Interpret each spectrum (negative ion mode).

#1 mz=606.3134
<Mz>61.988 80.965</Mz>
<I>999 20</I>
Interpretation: Unknown. Energy setting: 27.5.

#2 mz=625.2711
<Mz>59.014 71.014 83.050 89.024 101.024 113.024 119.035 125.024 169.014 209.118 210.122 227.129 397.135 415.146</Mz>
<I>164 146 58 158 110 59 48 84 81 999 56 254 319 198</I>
<ann>"C2H3O2-" "C3H3O2-" "C5H7O-" "C3H5O3-" "C4H5O3-" "C5H5O3-" "C4H7O4-" "C6H5O3-" "C7H5O5-" "C12H17O3-" "" "C12H19O4-" "C15H25O12-" "C15H27O13-"</ann>
Interpretation: The ion is C27H45O16-. (p = 0.98). Energy setting: 27.5.

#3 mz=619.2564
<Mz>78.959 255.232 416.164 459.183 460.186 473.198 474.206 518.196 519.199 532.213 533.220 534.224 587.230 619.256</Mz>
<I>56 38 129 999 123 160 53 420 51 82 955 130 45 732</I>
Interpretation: Unassigned. Energy setting: 27.5.

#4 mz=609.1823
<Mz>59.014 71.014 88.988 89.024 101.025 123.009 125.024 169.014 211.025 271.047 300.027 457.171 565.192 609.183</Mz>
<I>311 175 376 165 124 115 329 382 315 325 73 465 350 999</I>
<ann>"C2H3O2-" "C3H3O2-" "C2HO4-" "C3H5O3-" "C4H5O3-" "" "C6H5O3-" "C7H5O5-" "C9H7O6-" "C11H11O8-" "C15H8O7-•" "C21H29O11- (C7H4O4 lost)" "C27H33O13- (CO2 lost)" "C28H33O15- precursor"</ann>
Interpretation: C28H33O15-; most likely C28H34O15 as [M-H]-. No structure assigned. (p = 0.99). Energy setting: 27.5.

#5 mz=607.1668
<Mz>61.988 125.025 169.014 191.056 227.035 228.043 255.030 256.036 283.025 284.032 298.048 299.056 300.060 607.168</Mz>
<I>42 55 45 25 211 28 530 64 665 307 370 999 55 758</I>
<ann>"" "C6H5O3-" "C7H5O5-" "" "C13H7O4-" "" "" "" "" "C15H8O6-•" "C16H10O6-•" "C16H11O6-" "" "C28H31O15- precursor"</ann>
Interpretation: C28H31O15-; most likely C28H32O15 as [M-H]-. No structure assigned. Class: Flavonoids. (p = 0.93). Energy setting: 27.5.
Chance of each structure for C28H32O15 [M-H]-: COc1cc(O)c2c(=O)c(OC3OC(CO)C(O)C(O)C3OC3OC(C)C(O)C(O)C3O)c(-c3ccc(O)cc3)oc2c1 (15%); Rhamnocitrin 3-rutinoside, COc1cc(O)c2c(=O)c(OC3OC(COC4OC(C)C(O)C(O)C4O)C(O)C(O)C3O)c(-c3ccc(O)cc3)oc2c1 (7%); none of these (78%)

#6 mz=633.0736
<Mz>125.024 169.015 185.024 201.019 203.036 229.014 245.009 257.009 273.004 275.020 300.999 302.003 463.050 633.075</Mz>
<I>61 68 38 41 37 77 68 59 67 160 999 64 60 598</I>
<ann>"C6H5O3-" "C7H5O5-" "" "" "" "" "" "" "" "C13H7O7-" "" "" "" "C27H21O18- precursor"</ann>
Interpretation: C27H21O18-; most likely C27H22O18 as [M-H]-. No structure assigned. Class: Tannins. (p = 0.99). Energy setting: 27.5.

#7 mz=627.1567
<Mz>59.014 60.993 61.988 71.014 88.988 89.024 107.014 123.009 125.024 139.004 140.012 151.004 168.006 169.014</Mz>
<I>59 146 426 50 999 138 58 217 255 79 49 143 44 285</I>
<ann>"C2H3O2-" "CHO3-" "" "C3H3O2-" "C2HO4-" "C3H5O3-" "" "" "C6H5O3-" "" "" "" "" "C7H5O5-"</ann>
Interpretation: The ion is C27H31O17-. (p = 0.90). Energy setting: 27.5.

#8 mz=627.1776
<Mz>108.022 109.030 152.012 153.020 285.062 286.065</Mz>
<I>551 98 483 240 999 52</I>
<ann>"C6H4O2-•" "C6H5O2-" "C7H4O4-•" "C7H5O4-" "C12H13O8-" ""</ann>
Interpretation: Formula only (level 4): ion C24H35O19-; adduct uncertain. Energy setting: 27.5.

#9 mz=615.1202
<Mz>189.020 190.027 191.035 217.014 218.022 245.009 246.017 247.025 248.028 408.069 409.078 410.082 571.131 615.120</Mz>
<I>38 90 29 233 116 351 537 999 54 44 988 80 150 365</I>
<ann>"" "" "" "" "C11H6O5-•" "" "" "C12H7O6-" "" "" "C18H17O11-" "" "C24H27O16- (CO2 lost)" "C25H27O18- precursor"</ann>
Interpretation: C25H27O18-; most likely C25H28O18 as [M-H]-. No structure assigned. (p = 0.97). Energy setting: 27.5.

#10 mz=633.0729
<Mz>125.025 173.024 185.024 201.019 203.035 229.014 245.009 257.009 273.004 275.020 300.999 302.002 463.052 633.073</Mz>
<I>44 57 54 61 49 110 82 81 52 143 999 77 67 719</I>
<ann>"C6H5O3-" "" "" "" "C11H7O4-" "" "" "" "" "C13H7O7-" "" "" "C20H15O13- (C7H6O5 lost)" "C27H21O18- precursor"</ann>
Interpretation: C27H21O18-; most likely C27H22O18 as [M-H]-. No structure assigned. Class: Tannins. (p = 0.99). Energy setting: 27.5.

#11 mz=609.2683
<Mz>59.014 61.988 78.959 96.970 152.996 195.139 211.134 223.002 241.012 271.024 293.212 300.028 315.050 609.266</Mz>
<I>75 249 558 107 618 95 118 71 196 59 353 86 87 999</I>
<ann>"C2H3O2-" "" "O3P-" "H2O4P-" "C3H6O5P-" "C12H19O2-" "C12H19O3-" "C6H8O7P-" "C6H10O8P-" "" "C18H29O3-" "C15H8O7-•" "C9H16O10P-" "C27H46O13P- precursor"</ann>
Interpretation: The ion is C27H46O13P-. Class: Glycerophospholipids. (p = 1.00). Energy setting: 27.5.

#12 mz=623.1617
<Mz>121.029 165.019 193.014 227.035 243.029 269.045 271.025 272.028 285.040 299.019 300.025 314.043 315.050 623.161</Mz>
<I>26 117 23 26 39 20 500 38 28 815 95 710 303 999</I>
<ann>"" "" "" "C13H7O4-" "" "" "" "" "C15H9O6-" "" "" "C16H10O7-•" "" "C28H31O16- precursor"</ann>
Interpretation: C28H32O16, seen as [M-H]-. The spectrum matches isorhamnetin-3-O-rutinoside, COc1cc(-c2oc3cc(O)cc(O)c3c(=O)c2OC2OC(COC3OC(C)C(O)C(O)C3O)C(O)C(O)C2O)ccc1O (MSI level 2). Alternative with the same formula: Isorhamnetin 3-O-neohesperidoside (COc1cc(-c2oc3cc(O)cc(O)c3c(=O)c2OC2OC(CO)C(O)C(O)C2OC2OC(C)C(O)C(O)C2O)ccc1O). Class: Phenylpropanoids and polyketides / Flavonoids. Energy setting: 27.5.

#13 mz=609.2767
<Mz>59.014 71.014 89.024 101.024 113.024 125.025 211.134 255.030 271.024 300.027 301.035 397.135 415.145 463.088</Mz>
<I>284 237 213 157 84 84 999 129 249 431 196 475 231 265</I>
<ann>"C2H3O2-" "C3H3O2-" "C3H5O3-" "C4H5O3-" "C5H5O3-" "C6H5O3-" "C12H19O3-" "" "" "C15H8O7-•" "" "C15H25O12-" "C15H27O13- (C12H18O2 lost)" ""</ann>
Interpretation: The ion is C27H45O15-. (p = 0.98). Energy setting: 27.5.

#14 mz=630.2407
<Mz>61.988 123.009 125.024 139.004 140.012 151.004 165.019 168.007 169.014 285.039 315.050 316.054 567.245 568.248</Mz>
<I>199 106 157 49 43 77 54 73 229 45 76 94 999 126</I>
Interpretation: Unassigned. Energy setting: 27.5.

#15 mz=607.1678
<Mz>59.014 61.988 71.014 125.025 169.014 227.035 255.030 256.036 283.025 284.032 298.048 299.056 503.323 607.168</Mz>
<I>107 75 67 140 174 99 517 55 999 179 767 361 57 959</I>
<ann>"C2H3O2-" "" "C3H3O2-" "C6H5O3-" "C7H5O5-" "C13H7O4-" "" "" "" "" "C16H10O6-•" "" "" "C28H31O15- precursor"</ann>
Interpretation: C28H31O15-; most likely C28H32O15 as [M-H]-. No structure assigned. Class: Flavonoids. (p = 0.92). Energy setting: 27.5.
Chance of each structure for C28H32O15 [M-H]-: COc1cc(O)c2c(=O)c(OC3OC(CO)C(O)C(O)C3OC3OC(C)C(O)C(O)C3O)c(-c3ccc(O)cc3)oc2c1 (15%); Rhamnocitrin 3-rutinoside, COc1cc(O)c2c(=O)c(OC3OC(COC4OC(C)C(O)C(O)C4O)C(O)C(O)C3O)c(-c3ccc(O)cc3)oc2c1 (7%); none of these (78%)

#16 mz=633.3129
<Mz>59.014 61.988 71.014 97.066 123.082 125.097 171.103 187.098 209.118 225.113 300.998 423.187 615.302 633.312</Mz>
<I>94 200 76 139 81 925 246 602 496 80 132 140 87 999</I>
<ann>"C2H3O2-" "" "C3H3O2-" "C6H9O-" "C8H11O-" "C8H13O-" "C9H15O3-" "C9H15O4-" "C12H17O3-" "C12H17O4-" "" "C18H31O11-" "C30H47O13- (H2O lost)" "C30H49O14- precursor"</ann>
Interpretation: The ion is C30H49O14-. (p = 0.98). Energy setting: 27.5.

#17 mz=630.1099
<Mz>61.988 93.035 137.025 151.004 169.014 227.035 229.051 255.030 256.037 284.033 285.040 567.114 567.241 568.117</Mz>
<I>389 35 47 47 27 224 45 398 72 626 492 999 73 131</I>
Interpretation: Unassigned. Energy setting: 27.5.

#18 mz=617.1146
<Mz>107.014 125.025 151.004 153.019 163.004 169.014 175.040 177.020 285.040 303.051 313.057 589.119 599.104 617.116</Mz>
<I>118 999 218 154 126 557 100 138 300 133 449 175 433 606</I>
<ann>"" "C6H5O3-" "" "C7H5O4-" "" "C7H5O5-" "C10H7O3-" "C9H5O4-" "C15H9O6-" "C15H11O7-" "C13H13O9-" "C27H25O15- (CO lost)" "C28H23O15- (H2O lost)" "C28H25O16- precursor"</ann>
Interpretation: C28H25O16-; most likely C28H26O16 as [M-H]-. No structure assigned. (p = 1.00). Energy setting: 27.5.
Chance of each structure for C28H26O16 [M-H]-: O=C(OCC1OC(Oc2cc(O)c3c(c2)OC(c2ccc(O)c(O)c2)C(O)C3=O)C(O)C(O)C1O)c1cc(O)c(O)c(O)c1 (in silico) (10%); none of these (90%)

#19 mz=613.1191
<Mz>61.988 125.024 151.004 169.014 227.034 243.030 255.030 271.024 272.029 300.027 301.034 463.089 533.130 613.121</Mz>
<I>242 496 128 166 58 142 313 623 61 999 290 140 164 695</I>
<ann>"" "C6H5O3-" "" "C7H5O5-" "C13H7O4-" "C13H7O5-" "" "" "" "C15H8O7-•" "" "C21H19O12- (C8H6O3 lost)" "" "C29H25O15- precursor"</ann>
Interpretation: The ion is C29H25O15-. Class: Flavonoids. (p = 1.00). Energy setting: 27.5.

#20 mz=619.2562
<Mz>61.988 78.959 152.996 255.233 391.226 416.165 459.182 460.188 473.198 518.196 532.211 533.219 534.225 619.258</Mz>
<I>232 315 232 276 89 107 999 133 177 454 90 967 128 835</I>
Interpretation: Unassigned. Energy setting: 27.5.

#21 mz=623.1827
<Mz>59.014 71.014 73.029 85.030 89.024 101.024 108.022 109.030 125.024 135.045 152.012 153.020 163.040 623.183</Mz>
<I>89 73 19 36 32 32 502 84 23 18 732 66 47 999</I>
<ann>"C2H3O2-" "C3H3O2-" "" "C4H5O2-" "C3H5O3-" "C4H5O3-" "C6H4O2-•" "C6H5O2-" "" "" "C7H4O4-•" "C7H5O4-" "C9H7O3-" "C25H35O18- precursor"</ann>
Interpretation: C25H35O18-; most likely C25H36O18 as [M-H]-. No structure assigned. (p = 0.86). Energy setting: 27.5.

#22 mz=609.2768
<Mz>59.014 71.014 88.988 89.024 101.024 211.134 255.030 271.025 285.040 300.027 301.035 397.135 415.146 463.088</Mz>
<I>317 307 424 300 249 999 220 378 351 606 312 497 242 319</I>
<ann>"C2H3O2-" "C3H3O2-" "C2HO4-" "C3H5O3-" "C4H5O3-" "C12H19O3-" "" "" "C15H9O6-" "C15H8O7-•" "" "C15H25O12-" "C15H27O13- (C12H18O2 lost)" ""</ann>
Interpretation: Ion formula probably C27H45O15-. (p = 0.82). Energy setting: 27.5.

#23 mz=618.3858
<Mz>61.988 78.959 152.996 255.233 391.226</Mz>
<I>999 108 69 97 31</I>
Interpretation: No confident match or formula. Energy setting: 27.5.

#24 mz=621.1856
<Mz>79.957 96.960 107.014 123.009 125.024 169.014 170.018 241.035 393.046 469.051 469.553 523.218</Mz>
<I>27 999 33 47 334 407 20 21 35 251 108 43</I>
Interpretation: Unknown. Energy setting: 27.5.

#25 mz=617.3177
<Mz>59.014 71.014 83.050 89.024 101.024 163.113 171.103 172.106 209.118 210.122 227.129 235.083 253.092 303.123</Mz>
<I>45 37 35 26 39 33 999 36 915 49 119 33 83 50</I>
<ann>"C2H3O2-" "" "" "" "" "" "C9H15O3-" "" "C12H17O3-" "" "C12H19O4-" "" "C9H17O8-" "C17H19O5-"</ann>
Interpretation: The ion is C30H49O13-. Class: Fatty Acyls. (p = 0.96). Energy setting: 27.5.

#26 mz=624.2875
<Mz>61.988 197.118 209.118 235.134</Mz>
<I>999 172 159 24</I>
<ann>"" "C11H17O3-" "C12H17O3-" ""</ann>
Interpretation: Level 4: C27H46NO15-. Energy setting: 27.5.

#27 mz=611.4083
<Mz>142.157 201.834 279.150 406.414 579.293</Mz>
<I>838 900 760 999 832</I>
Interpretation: No confident match or formula. Energy setting: 27.5.

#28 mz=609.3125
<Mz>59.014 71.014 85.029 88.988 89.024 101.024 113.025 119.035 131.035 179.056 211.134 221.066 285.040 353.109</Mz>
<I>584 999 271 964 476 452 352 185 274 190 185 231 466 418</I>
<ann>"C2H3O2-" "C3H3O2-" "C4H5O2-" "C2HO4-" "C3H5O3-" "C4H5O3-" "C5H5O3-" "C4H7O4-" "C5H7O4-" "C6H11O6-" "C12H19O3-" "C8H13O7-" "C15H9O6-" "C13H21O11-"</ann>
Interpretation: Ion formula probably C28H49O14-. (p = 0.86). Energy setting: 27.5.

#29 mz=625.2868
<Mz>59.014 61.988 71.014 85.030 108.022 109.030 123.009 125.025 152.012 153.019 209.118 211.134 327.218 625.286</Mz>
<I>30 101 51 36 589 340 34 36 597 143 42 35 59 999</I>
<ann>"C2H3O2-" "" "C3H3O2-" "C4H5O2-" "C6H4O2-•" "C6H5O2-" "" "C6H5O3-" "C7H4O4-•" "C7H5O4-" "C12H17O3-" "C12H19O3-" "C18H31O5-" "C31H45O13- precursor"</ann>
Interpretation: Ion formula probably C31H45O13-. (p = 0.78). Energy setting: 27.5.

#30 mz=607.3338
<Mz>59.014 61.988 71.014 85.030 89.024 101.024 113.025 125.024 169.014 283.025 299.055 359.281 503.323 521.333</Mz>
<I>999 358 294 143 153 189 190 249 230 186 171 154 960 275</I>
<ann>"C2H3O2-" "" "C3H3O2-" "C4H5O2-" "C3H5O3-" "C4H5O3-" "C5H5O3-" "C6H5O3-" "C7H5O5-" "" "" "C20H39O5-" "C26H47O9- (C3H4O4 lost)" "C26H49O10- (C3H2O3 lost)"</ann>
Interpretation: The ion is C29H51O13-. (p = 0.95). Energy setting: 27.5.

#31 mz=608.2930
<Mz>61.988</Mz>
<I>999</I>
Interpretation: Precursor ion composition C27H46NO14-; no structure assigned. Energy setting: 27.5.

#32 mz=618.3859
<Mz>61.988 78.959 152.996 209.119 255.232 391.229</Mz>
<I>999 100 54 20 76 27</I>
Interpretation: Unassigned. Energy setting: 27.5.

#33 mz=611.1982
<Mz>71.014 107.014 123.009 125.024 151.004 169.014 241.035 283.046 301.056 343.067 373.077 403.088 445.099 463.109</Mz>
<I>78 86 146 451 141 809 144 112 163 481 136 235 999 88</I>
<ann>"C3H3O2-" "" "" "C6H5O3-" "" "C7H5O5-" "C10H9O7-" "C12H11O8-" "C12H13O9-" "C14H15O10-" "C15H17O11-" "C16H19O12-" "C18H21O13- (C10H14O2 lost)" "C18H23O14- (C10H12O lost)"</ann>
Interpretation: C28H35O15-; most likely C28H36O15 as [M-H]-. No structure assigned. (p = 0.94). Energy setting: 27.5.

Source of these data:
Species named by the depositors: Toxicodendron succedaneum
MS platform: Q Exactive
Dataset: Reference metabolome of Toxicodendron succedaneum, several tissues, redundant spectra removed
